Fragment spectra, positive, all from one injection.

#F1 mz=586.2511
strong (>30%): 586.2508 [C31H37N3NaO7+ precursor]
medium (5-30%): 514.1932 [C27H29N3NaO6+ loss of C4H8O] 439.1828 [C22H28N2NaO6+ loss of C9H9NO] 367.1254 [C18H20N2NaO5+] 291.1309 [C13H20N2NaO4+] 219.0736 [C9H12N2NaO3+] 194.0785 [C8H13NNaO3+]
weak (<5%): 558.2552 [C30H37N3NaO6+ loss of CO] 515.1961 489.1981 [C26H30N2NaO6+ loss of C5H7NO] 468.1885 [C26H27N3NaO4+ loss of C5H10O3] 466.1934 [C23H29N3NaO6+ loss of C8H8O] 440.1865 418.1601 [C20H24N3O7+ loss of C11H13Na] 383.1201 [C18H20N2NaO6+] 369.1408 [C18H22N2NaO5+] 368.1287 318.1092 [C18H17NNaO3+] 292.1346 235.0691 [C9H12N2NaO4+] 138.0523 [C5H9NNaO2+]
Assignment: Likely formula C31H37N3O7 ([M+Na]+, ion C31H37N3NaO7+). Likely class: Peptidomimetics. tR 6.2 min.
Chance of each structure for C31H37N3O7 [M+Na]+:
  CC1NC(=O)C(C(C)C)OC(=O)C(Cc2ccccc2)NC(=O)C(Cc2ccccc2)OC(=O)C2CCCN2C1=O (in silico): 0.14
  something else: 0.86

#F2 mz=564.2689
strong (>30%): 365.1851 [C22H25N2O3+ loss of C9H13NO4] 142.0861 [C7H12NO2+] 70.0651 [C4H8N+]
medium (5-30%): 564.2685 [C31H38N3O7+ precursor] 537.2780 536.2747 [C30H38N3O6+ loss of CO] 467.2164 [C26H31N2O6+ loss of C5H7NO] 439.2216 [C25H31N2O5+ loss of C6H7NO2] 411.1904 [C23H27N2O5+ loss of C8H11NO2] 396.1796 [C23H26NO5+ loss of C8H12N2O2] 296.1274 [C18H18NO3+] 268.1327 [C17H18NO2+] 120.0806 [C8H10N+] 116.0704 [C5H10NO2+] 96.0806 [C6H10N+]
weak (<5%): 366.1886 124.0755 [C7H10NO+]
Assignment: Likely formula C31H37N3O7 ([M+H]+, ion C31H38N3O7+). Likely class: Peptidomimetics. tR 6.2 min.
Chance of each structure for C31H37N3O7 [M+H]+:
  CC1NC(=O)C(C(C)C)OC(=O)C(Cc2ccccc2)NC(=O)C(Cc2ccccc2)OC(=O)C2CCCN2C1=O (in silico): 0.18
  something else: 0.82

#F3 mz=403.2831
strong (>30%): 403.2844 [C25H39O4+ precursor] 95.0854 [C7H11+]
medium (5-30%): 385.2732 [C25H37O3+ loss of H2O] 367.1872 362.0687 357.2780 [C24H37O2+ loss of CH2O2] 344.0577 339.2676 [C24H35O+ loss of CH2O2 + H2O] 161.1321 [C12H17+] 159.1165 [C12H15+] 151.1114 [C10H15O+] 147.1165 [C11H15+] 135.1167 [C10H15+] 133.1010 [C10H13+] 123.1167 [C9H15+] 123.0803 [C8H11O+] 121.1010 119.0854 [C9H11+] 109.1011 [C8H13+] 107.0854 [C8H11+] 93.0698 [C7H9+] 81.0698 [C6H9+]
Assignment: Ion formula C25H39O4+; adduct and structure open. tR 6.2 min.

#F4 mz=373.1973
strong (>30%): 373.1975 [C20H30NaO5+ precursor] 313.1768 [C18H26NaO3+ loss of C2H4O2]
medium (5-30%): 356.3152 333.1705 314.1800 278.2193 277.2156 [C18H29O2+ loss of C2HNaO3] 149.1322 [C11H17+] 137.0594 [C8H9O2+] 135.1166 [C10H15+] 121.1010 116.0704 109.1011 [C8H13+] 109.0647 [C7H9O+] 107.0853 [C8H11+] 95.0854 [C7H11+] 93.0697 [C7H9+] 81.0698 [C6H9+] 67.0543 [C5H7+]
weak (<5%): 315.1624 244.1066 79.0541 [C6H7+]
Assignment: Likely formula C20H30O5 ([M+Na]+, ion C20H30NaO5+). tR 6.2 min.

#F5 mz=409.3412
strong (>30%): 409.3421 [C24H45N2O3+ precursor] 84.0807 [C5H10N+]
medium (5-30%): 346.3097 [C23H40NO+ loss of CH5NO2] 147.1125 [C6H15N2O2+] 130.0861 [C6H12NO2+]
Assignment: Likely formula C24H44N2O3 ([M+H]+, ion C24H45N2O3+). Likely class: Carboxylic acids and derivatives. tR 6.2 min.

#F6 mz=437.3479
strong (>30%): 437.3477 [C24H45N4O3+ precursor]
medium (5-30%): 420.3209 [C24H42N3O3+ loss of NH3] 378.2991 [C23H40NO3+ loss of CH5N3] 184.0731 175.1188 [C6H15N4O2+] 158.0922 [C6H12N3O2+] 116.0704 [C5H10NO2+] 115.0864 [C5H11N2O+] 112.0868 [C5H10N3+] 70.0651 [C4H8N+]
weak (<5%): 377.3159 [C23H41N2O2+ loss of CH4N2O] 355.2149 130.0972 [C5H12N3O+] 114.1025 [C5H12N3+] 113.0708 [C5H9N2O+] 109.1011 [C8H13+] 99.0803 [C6H11O+] 95.0854 [C7H11+] 81.0698 [C6H9+] 72.0807 [C4H10N+] 67.0543 [C5H7+] 60.0558
Assignment: Likely formula C24H44N4O3 ([M+H]+, ion C24H45N4O3+). tR 6.2 min.

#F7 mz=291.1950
strong (>30%): 291.1952 [C18H27O3+ precursor] 163.1114 [C11H15O+ loss of C7H12O2] 137.0595 [C8H9O2+ loss of C10H18O] 121.1010 109.0646 [C7H9O+ loss of C11H18O2] 93.0698 [C7H9+ loss of C11H18O3] 79.0541 [C6H7+]
medium (5-30%): 273.1845 [C18H25O2+ loss of H2O] 193.1221 [C12H17O2+ loss of C6H10O] 165.0907 [C10H13O2+ loss of C8H14O] 159.1166 [C12H15+ loss of C6H12O3] 145.1009 [C11H13+ loss of C7H14O3] 135.1166 [C10H15+ loss of C8H12O3] 135.0802 [C9H11O+ loss of C9H16O2] 119.0854 [C9H11+ loss of C9H16O3] 107.0854 [C8H11+ loss of C10H16O3] 105.0697 [C8H9+ loss of C10H18O3] 95.0490 [C6H7O+ loss of C12H20O2] 91.0540 [C7H7+] 83.0490 [C5H7O+] 81.0698 [C6H9+] 67.0542 [C5H7+]
Assignment: Ion formula C18H27O3+; adduct and structure open. tR 6.1 min.

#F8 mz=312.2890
strong (>30%): 294.2785 [C19H36NO+ loss of H2O] 86.0599 [C4H8NO+]
medium (5-30%): 295.2818 294.2142 276.2679 [C19H34N+ loss of 2 H2O] 264.2680 [C18H34N+ loss of CH4O2] 147.1166 [C11H15+ loss of C8H23NO2] 133.1010 [C10H13+ loss of C9H25NO2] 119.0854 [C9H11+ loss of C10H27NO2] 109.1010 [C8H13+] 105.0697 [C8H9+] 97.1011 [C7H13+] 95.0854 [C7H11+] 93.0697 [C7H9+] 83.0854 [C6H11+] 81.0698 [C6H9+] 79.0542 [C6H7+] 69.0699 [C5H9+] 67.0543 [C5H7+] 57.0701 [C4H9+] 56.0497 [C3H6N+] 55.0545 [C4H7+]
Assignment: Ion formula C19H38NO2+; adduct and structure open. tR 6.1 min.

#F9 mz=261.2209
strong (>30%): 261.2209 [C18H29O+ precursor] 243.2103 [C18H27+ loss of H2O]
medium (5-30%): 244.2137 187.1479 [C14H19+ loss of C4H10O] 177.1635 [C13H21+ loss of C5H8O] 173.1322 [C13H17+ loss of C5H12O] 163.1478 [C12H19+ loss of C6H10O] 161.1322 [C12H17+ loss of C6H12O] 159.1166 [C12H15+ loss of C6H14O] 149.1322 [C11H17+ loss of C7H12O] 147.1166 [C11H15+ loss of C7H14O] 145.1010 [C11H13+ loss of C7H16O] 135.1166 [C10H15+ loss of C8H14O] 133.1010 [C10H13+ loss of C8H16O] 131.0854 [C10H11+ loss of C8H18O] 121.1010 109.1010 [C8H13+ loss of C10H16O] 107.0854 [C8H11+ loss of C10H18O] 95.0854 [C7H11+ loss of C11H18O] 93.0697 [C7H9+ loss of C11H20O] 81.0698 [C6H9+ loss of C12H20O] 67.0542 [C5H7+ loss of C13H22O]
Assignment: Ion formula C18H29O+; adduct and structure open. tR 6.3 min.

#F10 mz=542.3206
strong (>30%): 542.3209 [C26H50NNaO7P+ precursor] 483.2473 [C23H41NaO7P+ loss of C3H9N] 146.9815 [C2H5NaO4P+] 86.0963 [C5H12N+]
medium (5-30%): 524.1524 506.1417 484.2506 359.2548 [C21H36NaO3+ loss of C5H14NO4P] 337.2729 [C21H37O3+] 95.0854 [C7H11+] 81.0698 [C6H9+] 69.0699 [C5H9+] 67.0542 [C5H7+]
weak (<5%): 83.0854 [C6H11+]
Assignment: Likely formula C26H50NO7P ([M+Na]+, ion C26H50NNaO7P+). Likely class: Glycerophospholipids. tR 6.1 min.

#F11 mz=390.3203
strong (>30%): 390.3208 [C21H44NO5+ precursor] 132.0654 [C5H10NO3+] 86.0599 [C4H8NO+]
medium (5-30%): 372.3101 [C21H42NO4+ loss of H2O] 354.2992 [C21H40NO3+ loss of 2 H2O] 344.3151 [C20H42NO3+ loss of CH2O2] 326.3047 [C20H40NO2+ loss of CH2O2 + H2O] 324.2892 [C20H38NO2+ loss of CH6O3] 308.2943 [C20H38NO+ loss of CH6O4] 282.2786 [C18H36NO+ loss of C3H8O4] 149.0231 104.0705 [C4H10NO2+] 102.0549 [C4H8NO2+] 95.0854 [C7H11+] 90.0548 [C3H8NO2+] 88.0756 [C4H10NO+] 58.0653 [C3H8N+]
weak (<5%): 296.2942 [C19H38NO+ loss of C2H6O4] 74.0599 [C3H8NO+]
Assignment: Likely formula C21H43NO5 ([M+H]+, ion C21H44NO5+). tR 6.0 min.
Chance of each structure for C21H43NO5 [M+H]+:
  CCCCCCCCCCCCCCC(O)C(O)C(CO)NC(C)C(=O)O (in silico): 0.18
  something else: 0.82

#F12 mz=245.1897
strong (>30%): 245.1895 [C17H25O+ precursor] 187.1477 [C14H19+ loss of C3H6O] 175.1477 [C13H19+ loss of C4H6O] 161.1321 [C12H17+ loss of C5H8O] 147.1165 [C11H15+ loss of C6H10O] 133.1009 [C10H13+ loss of C7H12O] 121.1009 105.0697 [C8H9+ loss of C9H16O] 95.0853 [C7H11+ loss of C10H14O] 81.0697 [C6H9+ loss of C11H16O] 55.0544 [C4H7+ loss of C13H18O]
medium (5-30%): 227.1789 [C17H23+ loss of H2O] 171.1164 [C13H15+ loss of C4H10O] 163.1477 [C12H19+ loss of C5H6O] 149.1321 [C11H17+ loss of C6H8O] 135.1165 [C10H15+ loss of C7H10O] 119.0853 [C9H11+ loss of C8H14O] 109.1010 [C8H13+ loss of C9H12O] 107.0853 [C8H11+ loss of C9H14O] 93.0697 [C7H9+ loss of C10H16O] 85.0646 [C5H9O+ loss of C12H16] 67.0542 [C5H7+ loss of C12H18O]
Assignment: Ion formula C17H25O+; adduct and structure open. tR 6.0 min.

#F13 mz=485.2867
strong (>30%): 313.2732 [C19H37O3+ loss of C3H9O6P]
medium (5-30%): 314.2767 109.1011 [C8H13+] 95.0854 85.1011 83.0854 81.0698 71.0855 57.0701
weak (<5%): 69.0699 57.0338
Assignment: C22H45O9P, [M+H]+: LPG 16:0 or an isomer (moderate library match). Compound class: lysophosphatidylglycerol. tR 6.4 min.

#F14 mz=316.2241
strong (>30%): 316.2241 [C18H31NNaO2+ precursor]
medium (5-30%): 106.0861 [C4H12NO2+] 88.0756 [C4H10NO+] 72.0443 [C3H6NO+]
weak (<5%): 298.3100 298.2735 95.0854 [C7H11+] 85.1011 [C6H13+] 71.0855 [C5H11+] 70.0651 [C4H8N+] 69.0699 [C5H9+] 60.0446 [C2H6NO+] 57.0701 [C4H9+]
Assignment: Ion formula C18H31NNaO2+; adduct and structure open. Another ion of the same compound would help confirm this. tR 6.2 min.

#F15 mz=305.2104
strong (>30%): 163.1114 [C11H15O+ loss of C8H14O2] 137.0595 [C8H9O2+ loss of C11H20O] 121.1009 113.0595 [C6H9O2+ loss of C13H20O] 109.0646 [C7H9O+ loss of C12H20O2] 93.0697 [C7H9+] 79.0541 [C6H7+]
medium (5-30%): 305.2108 [C19H29O3+ precursor] 159.1165 [C12H15+ loss of C7H14O3] 145.1009 [C11H13+ loss of C8H16O3] 135.1166 [C10H15+ loss of C9H14O3] 135.0802 [C9H11O+ loss of C10H18O2] 119.0853 [C9H11+ loss of C10H18O3] 117.0696 [C9H9+ loss of C10H20O3] 107.0853 [C8H11+ loss of C11H18O3] 105.0697 [C8H9+] 95.0853 [C7H11+] 95.0490 [C6H7O+] 91.0540 [C7H7+] 83.0490 [C5H7O+] 81.0698 [C6H9+] 67.0542 [C5H7+]
Assignment: Ion formula C19H29O3+; adduct and structure open. tR 6.1 min.

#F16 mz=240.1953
strong (>30%): 199.1153 198.1122 137.0595 62.0602 [C2H8NO+ loss of C12H18O]
medium (5-30%): 240.1954 [C14H26NO2+ precursor] 221.1532 181.0856 179.1427 [C12H19O+ loss of C2H7NO] 161.1321 [C12H17+ loss of C2H9NO2] 153.0907 [C9H13O2+ loss of C5H13N] 119.0853 [C9H11+ loss of C5H15NO2] 111.0439 [C6H7O2+ loss of C8H19N] 109.0646 [C7H9O+ loss of C7H17NO] 101.0232 95.0854 [C7H11+ loss of C7H15NO2] 93.0697 [C7H9+ loss of C7H17NO2] 83.0854 [C6H11+ loss of C8H15NO2] 81.0698 [C6H9+ loss of C8H17NO2] 67.0542 [C5H7+ loss of C9H19NO2]
weak (<5%): 138.0629 125.0231 85.0282 [C4H5O2+ loss of C10H21N]
Assignment: N-acylethanolamine; NAE 12:2; C14H25NO2; [M+H]+. tR 6.1 min.

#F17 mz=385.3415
strong (>30%): 84.0807 [C5H10N+]
medium (5-30%): 385.3420 [C22H45N2O3+ precursor] 322.3097 [C21H40NO+ loss of CH5NO2] 147.1125 [C6H15N2O2+] 130.0862 [C6H12NO2+]
Assignment: Likely formula C22H44N2O3 ([M+H]+, ion C22H45N2O3+). Likely class: Carboxylic acids and derivatives. tR 6.3 min.
Chance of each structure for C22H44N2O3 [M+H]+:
  2-amino-6-(hexadecanoylamino)hexanoic acid, CCCCCCCCCCCCCCCC(=O)NCCCCC(N)C(=O)O: 0.18
  Lys-C16:0, CCCCCCCCCCCCCCCC(=O)NC(CCCCN)C(=O)O: 0.12
  something else: 0.70

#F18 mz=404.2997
strong (>30%): 173.1170 [C9H17O3+] 155.1427 [C10H19O+] 71.0491 [C4H7O+]
medium (5-30%): 277.2158 [C18H29O2+ loss of C3H13NO4] 227.1637 [C13H23O3+ loss of C8H19NO3] 174.1205 155.1064 [C9H15O2+] 135.0803 [C9H11O+] 123.1166 [C9H15+] 109.1011 [C8H13+] 81.0698 [C6H9+] 67.0543 [C5H7+]
weak (<5%): 345.2031 189.1118 [C9H17O4+] 136.0837 95.0854 [C7H11+]
Assignment: Likely formula C21H38O6 ([M+NH4]+, ion C21H42NO6+). tR 6.1 min.

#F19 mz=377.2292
strong (>30%): 377.2283 [C20H34NaO5+ precursor]
medium (5-30%): 317.2079 [C18H30NaO3+ loss of C2H4O2] 316.1957
weak (<5%): 359.3044 336.1564 318.2115 315.1924 [C18H28NaO3+ loss of C2H6O2] 149.0595 [C9H9O2+]
Assignment: Likely formula C20H34O5 ([M+Na]+, ion C20H34NaO5+). tR 6.2 min.

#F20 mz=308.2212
strong (>30%): 291.1945 [C18H27O3+ loss of NH3] 290.2111 [C18H28NO2+ loss of H2O] 273.1845 [C18H25O2+ loss of H2O + NH3] 245.1898 [C17H25O+ loss of CH5NO2] 227.1791 [C17H23+ loss of CH7NO3] 193.1222 [C12H17O2+ loss of C6H13NO] 192.1381 [C12H18NO+ loss of C6H12O2] 153.0544 [C8H9O3+ loss of C10H21N] 137.0596 [C8H9O2+ loss of C10H21NO] 125.0596 [C7H9O2+ loss of C11H21NO] 109.0647 [C7H9O+ loss of C11H21NO2]
medium (5-30%): 308.2227 [C18H30NO3+ precursor] 178.1224 [C11H16NO+ loss of C7H14O2] 164.1061 [C10H14NO+ loss of C8H16O2] 111.0439 [C6H7O2+ loss of C12H23NO] 107.0855 [C8H11+] 99.0803 [C6H11O+] 95.0854 [C7H11+] 93.0698 [C7H9+] 85.0647 [C5H9O+] 81.0698 [C6H9+] 71.0855 [C5H11+]
Assignment: Ion formula C18H30NO3+; adduct and structure open. tR 6.3 min.

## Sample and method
Sample origin: Alternaria
Mass spectrometer: Q Exactive
Extract: ethyl acetate
Material: fungal culture extract
Time: 3 weeks
Method: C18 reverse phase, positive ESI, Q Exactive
Dataset: Chemical and Genetic Fungal Diversity
